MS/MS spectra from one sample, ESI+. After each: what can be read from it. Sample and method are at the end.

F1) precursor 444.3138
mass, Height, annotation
89.059, 100.0, C4H9O2+
103.075, 48.5, C5H11O2+
133.085, 44.9, C6H13O3+
147.101, 36.0, C7H15O3+
103.038, 19.8, C4H7O3+
87.044, 16.1, C4H7O2+
444.311, 13.1, C20H46NO9+ precursor
101.059, 12.4, C5H9O2+
161.116, 10.5, C8H17O3+
191.127, 9.6, C9H19O4+
427.288, 9.4, C20H43O9+ (NH3 lost)
177.111, 7.9, C8H17O4+
117.090, 7.2, C6H13O2+
205.142, 7.1, C10H21O4+
131.069, 3.8, 
107.070, 3.0, 
102.067, 2.8, 
80.054, 2.8, 
145.085, 2.7, 
219.158, 2.5, 
253.163, 2.3, 
249.168, 2.2, 
369.247, 2.1, 
85.064, 2.1, 
209.136, 2.1, 
Result: C20H46NO9+; most likely C20H42O9 as [M+NH4]+. No structure assigned. Retention time: 312 s.

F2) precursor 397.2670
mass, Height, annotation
397.267, 100.0, C21H37N2O5+ precursor
279.241, 62.8, C17H31N2O+ (C4H6O4 lost)
297.252, 36.0, C17H33N2O2+ (C4H4O3 lost)
114.091, 18.8, C6H12NO+
379.258, 15.8, C21H35N2O4+ (H2O lost)
182.153, 5.3, C11H20NO+
117.054, 5.2, C5H9O3+
98.096, 4.4, C6H12N+
262.214, 4.3, C17H28NO+ (C4H9NO4 lost)
209.164, 4.2, C12H21N2O+ (C9H16O4 lost)
89.059, 4.1, 
244.204, 3.9, C17H26N+ (C4H11NO5 lost)
107.085, 3.1, C8H11+
152.143, 3.0, C10H18N+
210.148, 2.8, C12H20NO2+ (C9H17NO3 lost)
387.795, 2.8, 
261.231, 2.7, C17H29N2+ (C4H8O5 lost)
95.049, 2.5, C6H7O+
95.085, 2.5, 
81.069, 2.3, 
93.069, 2.2, 
100.111, 2.2, 
361.246, 2.1, 
388.296, 2.1, 
96.080, 2.0, 
103.075, 1.9, 
133.100, 1.9, 
228.158, 1.9, 
Result: C21H37N2O5+; most likely C21H36N2O5 as [M+H]+. No structure assigned. Retention time: 313 s.

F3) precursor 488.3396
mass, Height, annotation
89.059, 100.0, C4H9O2+
133.085, 54.2, C6H13O3+
103.075, 42.7, C5H11O2+
147.101, 39.3, C7H15O3+
101.059, 14.6, C5H9O2+
191.126, 12.5, C9H19O4+
87.044, 10.7, C4H7O2+
161.116, 8.0, C8H17O3+
177.111, 7.9, C8H17O4+
471.314, 7.3, C22H47O10+ (NH3 lost)
205.142, 7.2, C10H21O4+
117.090, 4.2, C6H13O2+
145.085, 4.1, C7H13O3+
103.038, 3.4, 
249.168, 3.4, 
131.069, 3.2, 
107.070, 2.6, 
Result: C22H50NO10+; most likely C22H46O10 as [M+NH4]+. No structure assigned. Likely class: Organooxygen compounds. Retention time: 320 s.
Candidates for C22H46O10 [M+NH4]+, with the chance of each: CCCOCCOCCOCCOCCOCCOCCOCCOCCOCCOC: 0.28; COCCOCCOCCOCCOCCOCCOCCOCCOCCOC(C)C: 0.11; something else: 0.61

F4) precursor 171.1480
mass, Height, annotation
171.148, 100.0, C9H19N2O+ precursor
89.070, 69.0, C3H9N2O+ (C6H10 lost)
83.085, 10.7, C6H11+ (C3H8N2O lost)
Result: C9H19N2O+; most likely C9H18N2O as [M+H]+. No structure assigned. Retention time: 321 s.
Candidates for C9H18N2O [M+H]+, with the chance of each: 2-amino-N-cyclohexylpropanamide, CC(N)C(=O)NC1CCCCC1: 0.08; 2-(methylamino)-N-(1-methylcyclopentyl)acetamide, CNCC(=O)NC1(C)CCCC1: 0.04; 1-Cyclohexyl-3-ethylurea, CCNC(=O)NC1CCCCC1: 0.04; something else: 0.84

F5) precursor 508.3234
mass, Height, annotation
508.324, 100.0, C28H46NO7+ precursor
110.096, 58.2, C7H12N+
490.313, 53.4, C28H44NO6+ (H2O lost)
472.303, 14.9, C28H42NO5+ (2 H2O lost)
434.324, 11.0, C26H44NO4+ (C2H2O3 lost)
416.313, 4.4, C26H42NO3+ (C2H4O4 lost)
93.069, 3.0, C7H9+
454.293, 1.8, 
81.069, 1.7, 
109.064, 1.5, 
82.065, 1.4, 
81.033, 1.3, 
150.127, 1.3, 
91.054, 1.2, 
Result: Composition C28H46NO7+; not identified further. Retention time: 327 s.

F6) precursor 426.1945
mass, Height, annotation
159.064, 100.0, C7H11O4+
117.054, 87.8, C5H9O3+
233.101, 24.6, C10H17O6+ (C7H15NO5 lost)
275.111, 21.5, C12H19O7+ (C5H13NO4 lost)
89.059, 9.7, C4H9O2+
408.227, 9.2, 
349.147, 8.5, C15H25O9+ (C2H7NO2 lost)
173.080, 7.0, C8H13O4+
113.059, 5.3, C6H9O2+
191.090, 4.9, C8H15O5+
391.157, 4.8, C17H27O10+ (H2O + NH3 lost)
133.085, 4.4, C6H13O3+
289.126, 2.3, 
210.147, 2.2, 
171.064, 2.0, 
Result: C17H32NO11+; most likely C17H28O11 as [M+NH4]+. No structure assigned. Retention time: 330 s.

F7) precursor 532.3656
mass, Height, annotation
89.059, 100.0, C4H9O2+
133.085, 61.7, C6H13O3+
103.075, 27.5, C5H11O2+
147.101, 23.7, C7H15O3+
177.111, 12.5, C8H17O4+
87.044, 11.8, C4H7O2+
191.127, 11.2, C9H19O4+
101.059, 11.0, C5H9O2+
161.116, 4.8, C8H17O3+
205.142, 4.7, C10H21O4+
117.090, 4.6, C6H13O2+
210.148, 4.4, C12H20NO2+
515.338, 4.2, C24H51O11+ (NH3 lost)
131.070, 3.8, 
103.038, 3.6, 
145.085, 3.2, 
532.365, 2.9, C24H54NO11+ precursor
107.070, 2.5, 
249.169, 2.5, 
182.152, 2.3, 
235.153, 2.1, 
Result: C24H54NO11+; most likely C24H50O11 as [M+NH4]+. No structure assigned. Retention time: 331 s.
Candidates for C24H50O11 [M+NH4]+, with the chance of each: COCCOCCOCCOCCOCCOCCOCCOCCOCCOCCOC(C)C: 0.11; something else: 0.89

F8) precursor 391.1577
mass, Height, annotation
159.064, 100.0, C7H11O4+
275.111, 11.7, C12H19O7+ (C5H8O3 lost)
149.023, 11.2, C8H5O3+
117.054, 8.4, C5H9O3+
Result: Ion C17H27O10+; neutral C17H26O10, RDBE 5; structure open. Retention time: 333 s.

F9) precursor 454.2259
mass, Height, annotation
89.059, 100.0, C4H9O2+
210.148, 79.6, C12H20NO2+
133.085, 64.3, C6H13O3+
159.064, 61.1, C7H11O4+
100.112, 49.7, 
182.153, 41.6, C11H20NO+
117.054, 35.8, C5H9O3+
87.044, 25.0, C4H7O2+
85.064, 23.7, C5H9O+
111.043, 23.1, C6H7O2+
114.091, 22.7, 
209.163, 22.0, 
227.174, 20.7, 
128.070, 19.9, 
177.112, 19.0, C8H17O4+
275.111, 15.8, C12H19O7+ (C7H17NO4 lost)
100.075, 15.6, 
81.070, 15.5, C6H9+
95.049, 14.9, C6H7O+
110.096, 14.3, 
101.059, 14.2, C5H9O2+
84.080, 13.9, 
233.101, 13.9, C10H17O6+
403.788, 13.9, 
340.256, 12.8, 
109.065, 12.6, C7H9O+
83.085, 12.4, C6H11+
96.081, 12.2, 
Result: Composition C19H36NO11+; not identified further. Retention time: 334 s.

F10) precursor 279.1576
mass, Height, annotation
279.157, 100.0, C16H23O4+ precursor
137.059, 39.0, C8H9O2+ (C8H14O2 lost)
149.022, 20.1, C8H5O3+ (C8H18O lost)
175.111, 19.7, C12H15O+ (C4H8O3 lost)
193.121, 18.7, C12H17O2+ (C4H6O2 lost)
223.095, 13.0, C12H15O4+ (C4H8 lost)
195.100, 10.6, C11H15O3+ (C5H8O lost)
163.074, 8.5, C10H11O2+ (C6H12O2 lost)
251.163, 8.2, C15H23O3+ (CO lost)
205.085, 7.5, C12H13O3+ (C4H10O lost)
233.152, 7.1, C15H21O2+ (CH2O2 lost)
221.116, 6.6, C13H17O3+ (C3H6O lost)
261.147, 6.4, C16H21O3+ (H2O lost)
201.126, 6.0, C14H17O+ (C2H6O3 lost)
219.137, 5.5, C14H19O2+ (C2H4O2 lost)
99.043, 5.5, C5H7O2+ (C11H16O2 lost)
165.054, 5.2, C9H9O3+ (C7H14O lost)
177.090, 5.1, C11H13O2+ (C5H10O2 lost)
109.064, 4.7, C7H9O+ (C9H14O3 lost)
203.105, 4.4, C13H15O2+ (C3H8O2 lost)
243.137, 4.0, C16H19O2+ (2 H2O lost)
161.095, 3.9, C11H13O+ (C5H10O3 lost)
159.116, 3.8, C12H15+ (C4H8O4 lost)
135.079, 3.0, C9H11O+ (C7H12O3 lost)
133.100, 2.9, C10H13+ (C6H10O4 lost)
165.090, 2.7, C10H13O2+ (C6H10O2 lost)
143.085, 2.4, C11H11+ (C5H12O4 lost)
215.142, 2.1, C15H19O+ (CH2O2 + H2O lost)
Result: Composition C16H23O4+; not identified further. Retention time: 336 s.

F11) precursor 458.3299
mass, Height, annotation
89.059, 100.0, C4H9O2+
103.075, 96.8, C5H11O2+
147.101, 46.0, C7H15O3+
133.085, 41.1, C6H13O3+
161.116, 35.9, C8H17O3+
117.090, 30.4, C6H13O2+
101.059, 24.5, C5H9O2+
441.303, 21.7, C21H45O9+ (NH3 lost)
205.142, 18.6, C10H21O4+
115.075, 15.6, C6H11O2+
191.127, 15.5, C9H19O4+
87.044, 11.5, C4H7O2+
219.158, 10.5, C11H23O4+
75.044, 7.5, C3H7O2+
249.168, 6.5, C12H25O5+
175.132, 6.5, C9H19O3+
142.086, 6.0, 
267.179, 5.7, C12H27O6+ (C9H21NO3 lost)
383.261, 5.5, C18H39O8+ (C3H9NO lost)
325.220, 5.3, C15H33O7+ (C6H15NO2 lost)
173.116, 5.3, C9H17O3+
99.080, 5.1, C6H11O+
263.184, 4.6, 
145.085, 4.4, C7H13O3+
223.153, 4.2, C10H23O5+
85.064, 4.0, 
97.064, 3.8, 
101.095, 3.7, 
Result: C21H48NO9+; most likely C21H44O9 as [M+NH4]+. No structure assigned. Likely class: Organooxygen compounds. Retention time: 337 s.

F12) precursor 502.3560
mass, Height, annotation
89.059, 100.0, C4H9O2+
103.075, 67.6, C5H11O2+
147.101, 44.2, C7H15O3+
133.085, 37.8, C6H13O3+
101.059, 22.1, C5H9O2+
161.116, 19.9, C8H17O3+
205.142, 16.5, C10H21O4+
117.090, 12.2, C6H13O2+
87.044, 11.9, C4H7O2+
191.127, 10.5, C9H19O4+
485.329, 9.1, C23H49O10+ (NH3 lost)
115.075, 6.9, C6H11O2+
219.158, 4.9, C11H23O4+
210.148, 4.4, C12H20NO2+
263.184, 4.1, C13H27O5+
145.085, 4.0, C7H13O3+
177.111, 3.7, 
249.168, 3.7, 
427.288, 3.6, 
369.246, 3.0, 
131.069, 2.9, 
311.205, 2.7, 
87.080, 2.6, 
107.070, 2.6, 
85.064, 2.5, 
103.038, 2.5, 
267.179, 2.5, 
209.137, 2.4, 
Result: C23H52NO10+; most likely C23H48O10 as [M+NH4]+. No structure assigned. Retention time: 344 s.
Candidates for C23H48O10 [M+NH4]+, with the chance of each: CCCCOCCOCCOCCOCCOCCOCCOCCOCCOCCOC: 0.20; something else: 0.80

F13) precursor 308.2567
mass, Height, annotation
308.256, 100.0, C19H34NO2+ precursor
240.194, 91.6, C14H26NO2+ (C5H8 lost)
104.070, 73.2, C4H10NO2+
170.117, 48.4, C9H16NO2+ (C10H18 lost)
116.070, 46.2, C5H10NO2+ (C14H24 lost)
172.132, 46.0, C9H18NO2+ (C10H16 lost)
238.179, 36.8, C14H24NO2+ (C5H10 lost)
184.132, 23.9, C10H18NO2+ (C9H16 lost)
98.059, 16.9, C5H8NO+
87.044, 16.5, C4H7O2+
102.054, 11.1, C4H8NO2+
86.060, 7.1, C4H8NO+
84.080, 6.5, C5H10N+
166.158, 5.9, C11H20N+ (C8H14O2 lost)
152.106, 5.8, C9H14NO+ (C10H20O lost)
84.044, 2.7, 
Result: Composition C19H34NO2+; not identified further. Retention time: 344 s.

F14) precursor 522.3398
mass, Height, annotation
522.340, 100.0, C29H48NO7+ precursor
110.096, 59.2, C7H12N+
504.329, 40.8, C29H46NO6+ (H2O lost)
486.319, 14.4, C29H44NO5+ (2 H2O lost)
448.340, 7.5, C27H46NO4+ (C2H2O3 lost)
93.069, 4.6, C7H9+
210.148, 3.4, C12H20NO2+
430.330, 3.1, C27H44NO3+ (C2H4O4 lost)
89.059, 2.9, 
81.069, 2.4, C6H9+
119.085, 2.0, 
96.080, 2.0, 
109.064, 2.0, 
107.085, 1.9, 
182.153, 1.9, 
133.100, 1.8, 
100.112, 1.8, 
105.069, 1.8, 
95.085, 1.7, 
154.122, 1.7, 
91.054, 1.7, 
95.049, 1.6, 
133.085, 1.6, 
114.091, 1.5, 
151.075, 1.4, 
82.065, 1.4, 
121.101, 1.4, 
83.085, 1.3, 
Result: Composition C29H48NO7+; not identified further. Retention time: 347 s.

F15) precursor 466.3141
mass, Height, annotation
156.101, 100.0, C8H14NO2+
466.313, 64.0, C26H44NO6+ precursor
117.054, 52.6, C5H9O3+
430.293, 37.1, C26H40NO4+ (2 H2O lost)
110.096, 34.3, C7H12N+
448.303, 30.5, C26H42NO5+ (H2O lost)
138.090, 27.1, C8H12NO+
103.038, 24.1, C4H7O3+
89.059, 13.7, 
113.095, 12.4, C7H13O+
141.090, 11.1, C8H13O2+
275.199, 9.5, C18H27O2+ (C8H17NO4 lost)
293.209, 9.2, C18H29O3+ (C8H15NO3 lost)
95.085, 8.9, C7H11+
133.085, 8.1, 
87.044, 7.5, C4H7O2+
119.085, 6.4, C9H11+
257.189, 6.1, C18H25O+
93.069, 5.6, C7H9+
133.100, 4.9, C10H13+
161.080, 4.7, C7H13O4+
81.069, 4.2, C6H9+
163.111, 4.2, C11H15O+
189.126, 3.9, 
171.116, 3.8, 
121.100, 3.7, 
135.079, 3.7, 
137.096, 3.6, 
Result: Composition C26H44NO6+; not identified further. Retention time: 350 s.

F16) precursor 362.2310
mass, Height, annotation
362.231, 100.0, C21H32NO4+ precursor
344.220, 46.1, C21H30NO3+ (H2O lost)
93.069, 36.2, C7H9+
178.121, 30.1, C11H16NO+ (C10H16O3 lost)
136.111, 25.8, C9H14N+
107.085, 20.6, C8H11+
121.100, 20.5, C9H13+
95.085, 18.1, C7H11+
119.085, 18.0, C9H11+
85.064, 17.5, C5H9O+
206.152, 17.1, C13H20NO+ (C8H12O3 lost)
109.101, 12.7, C8H13+
91.054, 12.5, C7H7+
162.127, 12.3, C11H16N+
147.080, 12.0, C10H11O+
111.080, 11.9, C7H11O+
149.095, 11.7, C10H13O+
81.070, 11.6, C6H9+
154.121, 11.4, C9H16NO+
161.095, 11.4, C11H13O+
137.095, 11.1, C9H13O+
105.069, 10.7, C8H9+
174.127, 10.2, C12H16N+ (C9H16O4 lost)
150.127, 10.2, C10H16N+
188.143, 10.2, C13H18N+ (C8H14O4 lost)
95.048, 9.0, C6H7O+
135.080, 8.3, C9H11O+
133.100, 8.2, C10H13+
Result: C21H32NO4+; most likely C21H31NO4 as [M+H]+. No structure assigned. Retention time: 350 s.

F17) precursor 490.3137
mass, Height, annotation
110.096, 100.0, C7H12N+
490.313, 98.6, C28H44NO6+ precursor
472.303, 39.8, C28H42NO5+ (H2O lost)
416.313, 10.2, C26H42NO3+ (C2H2O3 lost)
93.069, 5.4, C7H9+
81.069, 3.0, 
454.292, 3.0, 
150.127, 2.9, 
462.318, 2.8, 
81.033, 2.4, 
82.065, 2.3, 
444.308, 2.1, 
109.064, 2.0, 
Result: Composition C28H44NO6+; not identified further. Retention time: 353 s.

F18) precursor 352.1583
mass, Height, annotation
159.064, 100.0, C7H11O4+ (C7H15NO5 lost)
275.111, 20.6, C12H19O7+ (C2H7NO2 lost)
233.101, 20.6, C10H17O6+ (C4H9NO3 lost)
117.054, 16.6, C5H9O3+
173.080, 2.8, 
191.090, 2.3, 
Result: Composition C14H26NO9+; not identified further. Retention time: 355 s.

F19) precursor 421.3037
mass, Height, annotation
421.304, 100.0, C24H41N2O4+ precursor
214.143, 20.9, C11H20NO3+
403.293, 17.3, C24H39N2O3+ (H2O lost)
138.091, 13.3, C8H12NO+
196.132, 9.4, C11H18NO2+
152.106, 7.8, C9H14NO+
178.122, 4.3, C11H16NO+
385.282, 3.8, C24H37N2O2+ (2 H2O lost)
133.100, 3.8, C10H13+
210.148, 3.3, C12H20NO2+
110.059, 3.1, C6H8NO+
208.168, 3.1, C13H22NO+
107.085, 2.9, C8H11+
100.111, 2.6, C6H14N+
109.101, 2.5, C8H13+
81.070, 2.5, C6H9+
119.085, 2.3, C9H11+
179.105, 2.3, C11H15O2+
161.095, 2.2, C11H13O+
84.044, 2.2, C4H6NO+
93.069, 2.1, C7H9+
105.069, 1.9, C8H9+
121.100, 1.9, C9H13+
151.111, 1.8, C10H15O+
95.085, 1.7, C7H11+
182.153, 1.7, C11H20NO+
145.100, 1.7, C11H13+
180.137, 1.6, C11H18NO+
Result: C24H41N2O4+; most likely C24H40N2O4 as [M+H]+. No structure assigned. Retention time: 356 s.

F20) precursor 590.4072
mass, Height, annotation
89.059, 100.0, C4H9O2+
133.085, 47.8, C6H13O3+
103.075, 36.1, C5H11O2+
147.101, 32.8, C7H15O3+
101.059, 16.5, C5H9O2+
87.044, 13.7, C4H7O2+
191.127, 13.2, C9H19O4+
177.111, 8.4, C8H17O4+
205.142, 6.7, C10H21O4+
161.116, 6.6, C8H17O3+
145.085, 5.0, C7H13O3+
117.090, 3.7, 
173.080, 3.5, 
210.148, 3.2, 
115.074, 3.1, 
131.069, 3.0, 
107.070, 3.0, 
85.064, 2.9, 
249.167, 2.9, 
235.151, 2.9, 
573.382, 2.6, 
129.090, 2.3, 
155.069, 2.2, 
100.051, 2.1, 
87.080, 2.1, 
Result: C27H60NO12+; most likely C27H56O12 as [M+NH4]+. No structure assigned. Retention time: 358 s.

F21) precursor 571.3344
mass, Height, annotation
527.345, 100.0, C31H47N2O5+ (CO2 lost)
571.333, 30.0, C32H47N2O7+ precursor
178.124, 11.4, 
509.334, 10.8, C31H45N2O4+ (CH2O3 lost)
150.093, 8.5, 
318.241, 6.7, C20H32NO2+
133.066, 5.9, 
450.297, 5.8, C29H40NO3+ (C3H7NO4 lost)
94.067, 5.0, 
196.132, 5.0, C11H18NO2+
150.129, 4.6, 
485.334, 4.4, C29H45N2O4+ (C3H2O3 lost)
96.082, 4.1, 
300.230, 4.1, C20H30NO+
105.071, 4.1, 
133.103, 4.0, 
468.308, 3.6, 
168.104, 3.4, 
119.087, 3.0, 
250.179, 3.0, 
93.071, 2.9, 
98.098, 2.9, 
107.087, 2.7, 
134.098, 2.6, 
148.114, 2.6, 
136.114, 2.5, 
122.098, 2.2, 
232.168, 2.2, 
Result: C32H47N2O7+; most likely C32H46N2O7 as [M+H]+. No structure assigned. Retention time: 359 s.

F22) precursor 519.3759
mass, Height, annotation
519.376, 100.0, C30H51N2O5+ precursor
264.231, 15.5, C17H30NO+
501.366, 12.9, C30H49N2O4+ (H2O lost)
246.220, 10.1, C17H28N+
442.329, 7.1, C28H44NO3+ (C2H7NO2 lost)
483.356, 1.5, C30H47N2O3+ (2 H2O lost)
140.106, 1.2, C8H14NO+
96.080, 1.1, C6H10N+
196.132, 1.0, C11H18NO2+
166.121, 1.0, C10H16NO+
238.142, 0.9, C13H20NO3+
178.122, 0.9, C11H16NO+
424.317, 0.8, C28H42NO2+ (C2H9NO3 lost)
119.085, 0.8, C9H11+
460.339, 0.6, 
220.132, 0.6, 
459.354, 0.6, 
107.085, 0.5, 
161.095, 0.5, 
210.148, 0.5, 
Result: Composition C30H51N2O5+; not identified further. Retention time: 360 s.

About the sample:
Source given for the study: environmental samples
Instrument: Q Exactive
Study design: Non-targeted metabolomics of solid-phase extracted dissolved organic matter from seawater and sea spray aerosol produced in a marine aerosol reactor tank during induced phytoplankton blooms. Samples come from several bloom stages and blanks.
Preparation in this study: PPL solid-phase extraction of seawater and aerosol samples, methanol elution, LC-MS on Q Exactive.
Sample metadata: extract: PPL solid-phase extraction, methanol elution; time: bloom 2B
Data set: IIN - MART2018 Sea Spray Aerosol
Accession: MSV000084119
